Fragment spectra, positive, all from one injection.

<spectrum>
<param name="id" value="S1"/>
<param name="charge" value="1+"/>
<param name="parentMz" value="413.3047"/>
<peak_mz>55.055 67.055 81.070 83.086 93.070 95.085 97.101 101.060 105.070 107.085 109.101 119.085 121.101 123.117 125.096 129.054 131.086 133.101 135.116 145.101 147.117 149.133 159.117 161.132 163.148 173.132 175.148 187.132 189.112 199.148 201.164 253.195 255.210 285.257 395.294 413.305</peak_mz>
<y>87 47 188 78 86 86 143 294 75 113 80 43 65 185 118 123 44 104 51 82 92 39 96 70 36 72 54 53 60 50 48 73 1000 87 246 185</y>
<label>"C4H7+" "C5H7+" "C6H9+" "C6H11+" "C7H9+" "C7H11+" "" "" "C8H9+" "C8H11+" "C8H13+" "C9H11+" "" "C9H15+" "C8H13O+" "C6H9O3+" "C10H11+" "" "C10H15+" "" "C11H15+" "C11H17+" "C12H15+" "C12H17+" "C12H19+" "C13H17+" "C13H19+" "" "" "C15H19+" "" "" "C19H27+" "C21H33+" "C27H39O2+ (loss of H2O)" "precursor"</label>
</spectrum>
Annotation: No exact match. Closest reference: Tigogenin, CC1CCC2(OC1)OC1CC3C4CCC5CC(O)CCC5(C)C4CCC3(C)C1C2C ([M+H-H2O]+ 399.3258), shifted by +13.9793 (+O -H2). (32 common, 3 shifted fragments) Ion formula C27H41O3+. The formula is firmer than the structure. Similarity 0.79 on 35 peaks. Elutes at 5.1 min.

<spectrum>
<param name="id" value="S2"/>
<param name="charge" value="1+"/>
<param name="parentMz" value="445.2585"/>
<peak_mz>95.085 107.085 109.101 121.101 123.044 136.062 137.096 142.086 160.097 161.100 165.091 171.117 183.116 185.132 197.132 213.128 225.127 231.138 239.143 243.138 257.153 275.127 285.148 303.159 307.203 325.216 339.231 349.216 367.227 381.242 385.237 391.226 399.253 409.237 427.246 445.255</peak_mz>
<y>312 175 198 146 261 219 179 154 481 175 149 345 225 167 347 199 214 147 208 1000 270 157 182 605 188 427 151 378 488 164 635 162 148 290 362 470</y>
<label>"C7H11+" "C8H11+" "C8H13+" "" "C7H7O2+" "" "C9H13O+" "" "" "" "C10H13O2+" "C13H15+" "C14H15+" "C14H17+" "C15H17+" "C15H17O+" "C16H17O+" "C15H19O2+" "C17H19O+" "C16H19O2+" "C17H21O2+" "C16H19O4+" "C18H21O3+" "C18H23O4+" "" "C22H29O2+" "C23H31O2+" "C24H29O2+ (loss of C2H8O4)" "C24H31O3+ (loss of C2H6O3)" "C25H33O3+ (loss of CH2O2 + H2O)" "C24H33O4+ (loss of C2H4O2)" "C26H31O3+ (loss of 3 H2O)" "C25H35O4+ (loss of CH2O2)" "C26H33O4+ (loss of 2 H2O)" "" "precursor"</label>
</spectrum>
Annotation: The ion is C26H37O6+. Estimated probability 1.00. Elutes at 3.9 min.

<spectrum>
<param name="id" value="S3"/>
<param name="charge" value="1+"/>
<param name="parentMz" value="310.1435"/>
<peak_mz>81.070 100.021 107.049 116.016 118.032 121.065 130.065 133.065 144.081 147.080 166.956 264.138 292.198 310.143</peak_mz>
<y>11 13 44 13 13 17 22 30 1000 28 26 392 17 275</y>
<label>"" "" "C7H7O+" "" "" "" "" "" "C10H10N+" "" "" "C18H18NO+ (loss of CH2O2)" "" "precursor"</label>
</spectrum>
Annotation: Likely formula C19H19NO3 ([M+H]+, ion C19H20NO3+). Estimated probability 0.92. Elutes at 4.8 min.

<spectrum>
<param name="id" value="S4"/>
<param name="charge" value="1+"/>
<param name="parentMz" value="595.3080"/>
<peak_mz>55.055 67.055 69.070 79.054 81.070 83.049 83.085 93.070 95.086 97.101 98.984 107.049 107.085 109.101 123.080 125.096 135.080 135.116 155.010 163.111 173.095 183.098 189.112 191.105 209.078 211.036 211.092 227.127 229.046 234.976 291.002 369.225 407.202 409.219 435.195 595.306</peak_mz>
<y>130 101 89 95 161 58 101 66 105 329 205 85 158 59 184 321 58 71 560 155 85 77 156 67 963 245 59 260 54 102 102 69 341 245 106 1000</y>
<label>"C4H7+" "C5H7+" "C5H9+" "" "C6H9+" "C5H7O+" "C6H11+" "C7H9+" "C7H11+" "C7H13+" "H4O4P+" "" "C8H11+" "C8H13+" "C8H11O+" "" "" "C10H15+" "" "" "" "" "C9H17O4+" "" "C9H12F3O2+" "" "" "" "" "" "" "" "C14H31F3N4O4P+" "" "" "precursor"</label>
</spectrum>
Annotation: Precursor ion composition C23H47F3N4O8P+; no structure assigned. Elutes at 5.4 min.

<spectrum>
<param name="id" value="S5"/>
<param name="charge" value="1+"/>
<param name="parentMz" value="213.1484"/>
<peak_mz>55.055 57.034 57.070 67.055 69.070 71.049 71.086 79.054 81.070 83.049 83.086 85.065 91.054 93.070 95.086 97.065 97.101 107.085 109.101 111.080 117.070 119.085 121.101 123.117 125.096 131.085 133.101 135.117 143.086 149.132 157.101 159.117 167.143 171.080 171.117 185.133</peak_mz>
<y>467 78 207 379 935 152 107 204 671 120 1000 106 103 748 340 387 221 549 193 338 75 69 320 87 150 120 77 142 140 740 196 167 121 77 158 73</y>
<label>"C4H7+" "C3H5O+" "C4H9+" "C5H7+" "C5H9+" "C4H7O+" "C5H11+" "C6H7+" "C6H9+" "C5H7O+" "C6H11+" "C5H9O+" "C7H7+" "C7H9+" "C7H11+" "C6H9O+" "C7H13+" "C8H11+" "C8H13+" "C7H11O+" "C9H9+ (loss of C3H12O3)" "" "" "C9H15+ (loss of C3H6O3)" "C8H13O+ (loss of C4H8O2)" "C10H11+ (loss of C2H10O3)" "" "C10H15+ (loss of C2H6O3)" "" "C11H17+ (loss of CH2O2 + H2O)" "" "C12H15+ (loss of 3 H2O)" "C11H19O+ (loss of CH2O2)" "" "" ""</label>
</spectrum>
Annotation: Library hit: Dodecanedioic acid; C12H22O4; [M+H-H2O]+; O=C(O)CCCCCCCCCCC(=O)O. Branching and double-bond position are not determined by this spectrum. Class: Fatty Acyls. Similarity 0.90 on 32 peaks. Elutes at 4.5 min.

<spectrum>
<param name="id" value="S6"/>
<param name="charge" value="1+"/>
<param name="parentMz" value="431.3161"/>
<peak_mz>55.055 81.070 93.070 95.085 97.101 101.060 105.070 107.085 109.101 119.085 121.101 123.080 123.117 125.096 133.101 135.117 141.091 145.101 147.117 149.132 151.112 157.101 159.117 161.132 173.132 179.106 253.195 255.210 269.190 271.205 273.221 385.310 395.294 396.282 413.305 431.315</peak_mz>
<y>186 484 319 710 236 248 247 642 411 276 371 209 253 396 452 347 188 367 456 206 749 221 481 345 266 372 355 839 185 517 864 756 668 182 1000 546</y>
<label>"C4H7+" "C6H9+" "C7H9+" "C7H11+" "" "C5H9O2+" "C8H9+" "C8H11+" "C8H13+" "C9H11+" "" "C8H11O+" "" "C8H13O+" "" "C10H15+" "" "" "C11H15+" "C11H17+" "C10H15O+" "C12H13+" "C12H15+" "C12H17+" "C13H17+" "" "" "C19H27+" "" "C19H27O+" "C19H29O+" "" "C27H39O2+ (loss of 2 H2O)" "" "C27H41O3+ (loss of H2O)" "precursor"</label>
</spectrum>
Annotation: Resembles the [M+H-2H2O]+ spectrum of Muricholic acid (CC(CCC(=O)O)C1CCC2C3C(O)C(O)C4CC(O)CCC4(C)C3CCC12C, m/z 373.2737); the precursor differs by +C3H6O. 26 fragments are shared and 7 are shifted. That gives C27H43O4+. The formula is firmer than the structure. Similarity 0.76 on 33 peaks. Elutes at 4.9 min.

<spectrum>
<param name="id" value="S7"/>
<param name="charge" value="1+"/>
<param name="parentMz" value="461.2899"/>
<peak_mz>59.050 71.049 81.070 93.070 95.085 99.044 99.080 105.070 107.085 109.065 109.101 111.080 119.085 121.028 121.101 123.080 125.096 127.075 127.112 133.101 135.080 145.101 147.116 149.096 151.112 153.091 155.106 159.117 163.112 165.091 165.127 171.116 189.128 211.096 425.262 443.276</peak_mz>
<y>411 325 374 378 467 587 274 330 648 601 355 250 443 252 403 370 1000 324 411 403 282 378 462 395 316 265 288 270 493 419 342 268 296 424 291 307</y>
<label>"C3H7O+" "C4H7O+" "C6H9+" "C7H9+" "C7H11+" "C5H7O2+" "C6H11O+" "C8H9+" "C8H11+" "C7H9O+" "C8H13+" "C7H11O+" "C9H11+" "C7H5O2+" "" "C8H11O+" "C8H13O+" "C7H11O2+" "C8H15O+" "" "C9H11O+" "" "C11H15+" "C10H13O+" "C10H15O+" "C9H13O2+" "C9H15O2+" "C12H15+" "C11H15O+" "C10H13O2+" "C11H17O+" "" "C13H17O+" "C11H15O4+" "" ""</label>
</spectrum>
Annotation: The ion is C27H41O6+. Estimated probability 0.93. Elutes at 4.5 min.

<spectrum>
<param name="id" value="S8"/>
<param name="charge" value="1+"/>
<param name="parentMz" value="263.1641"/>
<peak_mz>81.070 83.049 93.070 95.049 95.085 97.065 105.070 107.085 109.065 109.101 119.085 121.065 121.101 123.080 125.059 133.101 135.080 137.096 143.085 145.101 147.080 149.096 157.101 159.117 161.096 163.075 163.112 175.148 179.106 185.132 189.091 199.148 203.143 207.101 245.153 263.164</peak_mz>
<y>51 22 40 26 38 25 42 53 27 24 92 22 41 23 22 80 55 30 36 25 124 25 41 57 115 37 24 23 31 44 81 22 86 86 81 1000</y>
<label>"C6H9+" "" "C7H9+" "C6H7O+" "C7H11+" "C6H9O+" "C8H9+" "C8H11+" "C7H9O+" "C8H13+" "C9H11+" "C8H9O+" "" "C8H11O+" "C7H9O2+" "" "C9H11O+" "C9H13O+" "C11H11+" "" "C10H11O+" "C10H13O+" "C12H13+" "C12H15+" "C11H13O+" "C10H11O2+" "C11H15O+" "C13H19+ (loss of C3H4O3)" "C11H15O2+ (loss of C5H8O)" "" "C12H13O2+ (loss of C4H10O)" "C15H19+ (loss of CH2O2 + H2O)" "C14H19O+ (loss of C2H4O2)" "" "C16H21O2+ (loss of H2O)" "precursor"</label>
</spectrum>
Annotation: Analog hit: 1,7,7-Trimethyl-1,2,3,3a,5a,6,7,8-Octahydrocyclopenta[c]pentalene-4-Carboxylic Acid | CC1CCC2C(C(=O)O)=CC3CC(C)(C)CC132 | [M+H]+ | delta +27.9949 | +CO. 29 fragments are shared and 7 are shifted. Ion C16H23O3+, neutral C16H22O3. Treat the relationship as a lead only. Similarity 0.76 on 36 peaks. Elutes at 4.7 min.

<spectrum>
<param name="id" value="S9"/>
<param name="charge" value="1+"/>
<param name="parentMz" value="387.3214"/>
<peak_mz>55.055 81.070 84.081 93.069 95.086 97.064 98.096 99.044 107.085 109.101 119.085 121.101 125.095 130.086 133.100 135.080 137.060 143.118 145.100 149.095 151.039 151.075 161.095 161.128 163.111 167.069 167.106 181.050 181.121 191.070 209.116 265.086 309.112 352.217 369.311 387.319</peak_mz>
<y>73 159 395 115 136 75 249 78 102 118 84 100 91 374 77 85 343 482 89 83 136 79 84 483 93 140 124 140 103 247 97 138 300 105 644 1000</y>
<label>"C4H7+" "C6H9+" "C5H10N+" "C7H9+" "C7H11+" "C6H9O+" "C6H12N+" "C5H7O2+" "C8H11+" "C8H13+" "C9H11+" "" "C8H13O+" "C6H12NO2+" "" "C9H11O+" "C8H9O2+" "C7H15N2O+" "" "C10H13O+" "C8H7O3+" "C9H11O2+" "C11H13O+" "C7H17N2O2+" "C11H15O+" "C9H11O3+" "C10H15O2+" "" "" "" "" "" "" "" "C21H41N2O3+ (loss of H2O)" "precursor"</label>
</spectrum>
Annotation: Likely formula C21H42N2O4 ([M+H]+, ion C21H43N2O4+). Estimated probability 0.73. Elutes at 4.2 min.

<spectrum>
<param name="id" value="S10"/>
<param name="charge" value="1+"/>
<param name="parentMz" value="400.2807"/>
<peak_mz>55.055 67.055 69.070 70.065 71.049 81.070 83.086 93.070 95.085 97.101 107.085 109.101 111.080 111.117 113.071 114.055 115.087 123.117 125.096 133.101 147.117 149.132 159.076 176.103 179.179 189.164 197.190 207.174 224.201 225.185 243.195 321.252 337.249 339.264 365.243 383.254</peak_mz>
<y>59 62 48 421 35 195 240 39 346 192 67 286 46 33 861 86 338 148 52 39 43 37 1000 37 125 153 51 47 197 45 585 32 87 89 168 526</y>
<label>"C4H7+" "C5H7+" "C5H9+" "C4H8N+" "" "C6H9+" "C6H11+" "C7H9+" "C7H11+" "C7H13+" "C8H11+" "C8H13+" "C7H11O+" "C8H15+" "C5H9N2O+" "C5H8NO2+" "C5H11N2O+" "C9H15+" "C8H13O+" "" "C11H15+" "C11H17+" "C6H11N2O3+" "C6H14N3O3+" "" "C14H21+" "" "C14H23O+" "C14H26NO+" "" "" "" "C19H33N2O3+ (loss of CH5NO2)" "C19H35N2O3+ (loss of CH3NO2)" "C20H33N2O4+ (loss of H2O + NH3)" "C20H35N2O5+ (loss of NH3)"</label>
</spectrum>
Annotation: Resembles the [M+H]+ spectrum of 3-hydroxylauroyl citrulline (CCCCCCCCCC(O)CC(=O)NC(CCCNC(N)=O)C(=O)O, m/z 374.2649); the precursor differs by +C2H2. (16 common, 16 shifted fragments) Formula C20H37N3O5, [M+H]+. Suggests C2H2 more (two carbons and a double bond). The link is tentative. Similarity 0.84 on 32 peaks. Elutes at 4.4 min.

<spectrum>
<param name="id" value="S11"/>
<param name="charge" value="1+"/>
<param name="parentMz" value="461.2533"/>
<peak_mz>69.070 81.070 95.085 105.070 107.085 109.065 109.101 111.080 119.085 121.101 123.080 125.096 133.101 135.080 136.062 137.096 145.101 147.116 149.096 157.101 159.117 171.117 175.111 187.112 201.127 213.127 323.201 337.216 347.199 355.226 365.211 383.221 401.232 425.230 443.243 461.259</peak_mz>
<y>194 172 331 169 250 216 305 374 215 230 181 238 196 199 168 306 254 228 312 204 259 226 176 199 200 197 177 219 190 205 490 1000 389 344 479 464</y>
<label>"C5H9+" "C6H9+" "C7H11+" "C8H9+" "C8H11+" "C7H9O+" "C8H13+" "C7H11O+" "C9H11+" "" "C8H11O+" "C8H13O+" "" "C9H11O+" "" "C9H13O+" "" "C11H15+" "C10H13O+" "C12H13+" "C12H15+" "C13H15+" "C12H15O+" "C13H15O+" "C14H17O+" "C15H17O+" "C22H27O2+" "C23H29O2+" "" "C23H31O3+" "C24H29O3+ (loss of C2H8O4)" "C24H31O4+ (loss of C2H6O3)" "C24H33O5+ (loss of C2H4O2)" "" "C26H35O6+ (loss of H2O)" "precursor"</label>
</spectrum>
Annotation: The ion is C26H37O7+. Estimated probability 1.00. Elutes at 3.8 min.

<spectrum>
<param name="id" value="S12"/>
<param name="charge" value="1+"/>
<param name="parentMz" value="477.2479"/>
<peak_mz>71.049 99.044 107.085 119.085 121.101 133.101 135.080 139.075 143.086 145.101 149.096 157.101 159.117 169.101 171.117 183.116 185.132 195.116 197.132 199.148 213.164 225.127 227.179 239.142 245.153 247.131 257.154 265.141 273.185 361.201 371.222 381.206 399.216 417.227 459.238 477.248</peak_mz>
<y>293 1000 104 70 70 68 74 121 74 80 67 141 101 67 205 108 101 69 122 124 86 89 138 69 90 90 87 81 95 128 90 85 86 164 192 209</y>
<label>"C4H7O+" "C5H7O2+" "C8H11+" "C9H11+" "" "" "C9H11O+" "C8H11O2+" "C11H11+" "" "C10H13O+" "C12H13+" "C12H15+" "C13H13+" "C13H15+" "C14H15+" "C14H17+" "C15H15+" "C15H17+" "C15H19+" "C16H21+" "C16H17O+" "C17H23+" "C17H19O+" "C16H21O2+" "" "C17H21O2+" "" "C18H25O2+" "C21H29O5+" "C23H31O4+" "C24H29O4+ (loss of C2H8O4)" "C24H31O5+ (loss of C2H6O3)" "C24H33O6+ (loss of C2H4O2)" "C26H35O7+ (loss of H2O)" "precursor"</label>
</spectrum>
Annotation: Likely formula C26H36O8 ([M+H]+, ion C26H37O8+). Estimated probability 0.89. Elutes at 3.5 min.

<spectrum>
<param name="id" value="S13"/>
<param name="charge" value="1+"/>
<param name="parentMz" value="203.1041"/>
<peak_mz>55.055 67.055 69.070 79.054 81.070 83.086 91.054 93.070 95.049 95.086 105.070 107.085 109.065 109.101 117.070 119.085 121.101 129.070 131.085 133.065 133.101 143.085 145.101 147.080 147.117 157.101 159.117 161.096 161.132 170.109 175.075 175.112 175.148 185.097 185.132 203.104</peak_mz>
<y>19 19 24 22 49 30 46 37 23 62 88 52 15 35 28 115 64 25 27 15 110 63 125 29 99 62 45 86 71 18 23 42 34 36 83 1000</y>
<label>"C4H7+" "C5H7+" "C5H9+" "C6H7+" "C6H9+" "C6H11+" "C7H7+" "C7H9+" "C6H7O+" "C7H11+" "C8H9+ (loss of C3H7NaO2)" "C8H11+ (loss of C3H5NaO2)" "C7H9O+ (loss of C4H7NaO)" "C8H13+ (loss of C3H3NaO2)" "C9H9+ (loss of C2H7NaO2)" "C9H11+ (loss of C2H5NaO2)" "" "C10H9+ (loss of CH7NaO2)" "C10H11+ (loss of CH5NaO2)" "C9H9O+ (loss of C2H7NaO)" "" "C11H11+ (loss of H5NaO2)" "" "C10H11O+ (loss of CH5NaO)" "" "" "" "C11H13O+ (loss of H3NaO)" "" "" "" "" "" "" "" "precursor"</label>
</spectrum>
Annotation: The ion is C11H16NaO2+. Estimated probability 0.91. Elutes at 4.5 min.

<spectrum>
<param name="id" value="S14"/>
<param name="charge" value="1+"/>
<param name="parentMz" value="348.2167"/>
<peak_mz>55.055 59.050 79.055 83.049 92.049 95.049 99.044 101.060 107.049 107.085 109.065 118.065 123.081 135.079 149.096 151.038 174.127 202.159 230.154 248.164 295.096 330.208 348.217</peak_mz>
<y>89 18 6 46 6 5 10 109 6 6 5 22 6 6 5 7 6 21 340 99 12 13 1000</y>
<label>"C4H7+" "C3H7O+" "" "C5H7O+" "" "" "" "C5H9O2+" "" "" "" "C8H8N+" "" "" "" "" "" "C14H20N+" "C15H20NO+" "C15H22NO2+" "" "" "precursor"</label>
</spectrum>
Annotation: Best ion formula, uncertain: C20H30NO4+. Estimated probability 0.89. Elutes at 3.5 min.
Structure candidates for C20H30NO4 [M]+, most likely first: O=C(O)CCCCCCCC=Cc1cccc[n+]1CCCCC(=O)O (in silico) (13%); O=C(O)CCCCCCCC=Cc1ccc[n+](CCCCC(=O)O)c1 (in silico) (4%); something else (83%)

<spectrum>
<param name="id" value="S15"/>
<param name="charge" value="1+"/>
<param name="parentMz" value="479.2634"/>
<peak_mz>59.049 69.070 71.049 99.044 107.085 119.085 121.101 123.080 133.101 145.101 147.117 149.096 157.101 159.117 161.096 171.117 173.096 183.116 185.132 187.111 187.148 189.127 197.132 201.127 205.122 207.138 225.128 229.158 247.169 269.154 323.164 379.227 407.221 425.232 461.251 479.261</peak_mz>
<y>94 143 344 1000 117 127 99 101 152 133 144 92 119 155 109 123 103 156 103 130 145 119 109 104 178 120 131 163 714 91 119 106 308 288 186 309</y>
<label>"C3H7O+" "C5H9+" "C4H7O+" "C5H7O2+" "C8H11+" "C9H11+" "" "C8H11O+" "" "" "C11H15+" "C10H13O+" "C12H13+" "C12H15+" "C11H13O+" "C13H15+" "C12H13O+" "C14H15+" "C14H17+" "C13H15O+" "C14H19+" "C13H17O+" "C15H17+" "C14H17O+" "C13H17O2+" "C13H19O2+" "C16H17O+" "C16H21O+" "C16H23O2+" "C18H21O2+" "" "C25H31O3+" "C26H31O4+ (loss of H8O4)" "C26H33O5+ (loss of 3 H2O)" "" "precursor"</label>
</spectrum>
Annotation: The ion is C26H39O8+. Estimated probability 0.99. Elutes at 4.0 min.

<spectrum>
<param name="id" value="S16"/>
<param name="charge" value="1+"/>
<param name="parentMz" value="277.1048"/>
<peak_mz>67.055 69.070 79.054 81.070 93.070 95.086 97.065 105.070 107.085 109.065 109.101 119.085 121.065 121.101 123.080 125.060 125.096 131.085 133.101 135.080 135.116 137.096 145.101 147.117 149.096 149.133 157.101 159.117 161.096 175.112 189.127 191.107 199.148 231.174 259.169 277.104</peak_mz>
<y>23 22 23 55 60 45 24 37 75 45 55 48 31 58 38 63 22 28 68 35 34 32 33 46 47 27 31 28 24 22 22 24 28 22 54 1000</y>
<label>"C5H7+" "C5H9+" "C6H7+" "C6H9+" "C7H9+" "C7H11+" "C6H9O+" "C8H9+" "C8H11+" "C7H9O+" "C8H13+" "C9H11+" "C8H9O+" "" "C8H11O+" "C7H9O2+" "C8H13O+" "C10H11+" "" "C9H11O+" "C10H15+" "C9H13O+" "" "C11H15+" "C10H13O+" "C11H17+" "C12H13+" "C12H15+" "C11H13O+" "C12H15O+" "" "C12H15O2+ (loss of CH3NaO3)" "" "" "" "precursor"</label>
</spectrum>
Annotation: Likely formula C13H18O5 ([M+Na]+, ion C13H18NaO5+). Estimated probability 0.90. Elutes at 3.6 min.

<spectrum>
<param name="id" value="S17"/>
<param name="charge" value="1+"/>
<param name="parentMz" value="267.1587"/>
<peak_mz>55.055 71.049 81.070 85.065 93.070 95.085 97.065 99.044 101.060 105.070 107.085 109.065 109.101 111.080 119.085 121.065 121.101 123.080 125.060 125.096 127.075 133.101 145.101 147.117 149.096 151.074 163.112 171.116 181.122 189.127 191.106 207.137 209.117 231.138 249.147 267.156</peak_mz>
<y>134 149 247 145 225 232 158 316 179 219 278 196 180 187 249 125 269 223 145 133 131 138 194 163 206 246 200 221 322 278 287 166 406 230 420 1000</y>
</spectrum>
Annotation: Unassigned. Elutes at 3.8 min.

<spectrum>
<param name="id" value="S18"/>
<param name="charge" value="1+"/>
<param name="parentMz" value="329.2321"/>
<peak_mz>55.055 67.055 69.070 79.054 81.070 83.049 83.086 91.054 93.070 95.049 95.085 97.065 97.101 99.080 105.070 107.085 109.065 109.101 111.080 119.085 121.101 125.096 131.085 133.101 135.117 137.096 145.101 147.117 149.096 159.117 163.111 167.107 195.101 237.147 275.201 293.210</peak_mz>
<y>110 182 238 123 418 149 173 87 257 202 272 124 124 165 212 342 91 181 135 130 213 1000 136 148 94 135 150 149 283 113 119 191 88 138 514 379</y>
<label>"C4H7+" "C5H7+" "C5H9+" "C6H7+" "C6H9+" "C5H7O+" "C6H11+" "C7H7+" "C7H9+" "C6H7O+" "C7H11+" "C6H9O+" "C7H13+" "C6H11O+" "C8H9+" "C8H11+" "C7H9O+" "C8H13+" "C7H11O+" "C9H11+" "" "C8H13O+" "C10H11+" "" "C10H15+" "C9H13O+" "" "C11H15+" "C10H13O+" "C12H15+" "C11H15O+" "C10H15O2+" "" "" "C18H27O2+ (loss of 3 H2O)" "C18H29O3+ (loss of 2 H2O)"</label>
</spectrum>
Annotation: The ion is C18H33O5+. Estimated probability 1.00. Elutes at 3.5 min.

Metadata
Source given for the study: environmental samples
Mass spectrometer: Q Exactive
Method: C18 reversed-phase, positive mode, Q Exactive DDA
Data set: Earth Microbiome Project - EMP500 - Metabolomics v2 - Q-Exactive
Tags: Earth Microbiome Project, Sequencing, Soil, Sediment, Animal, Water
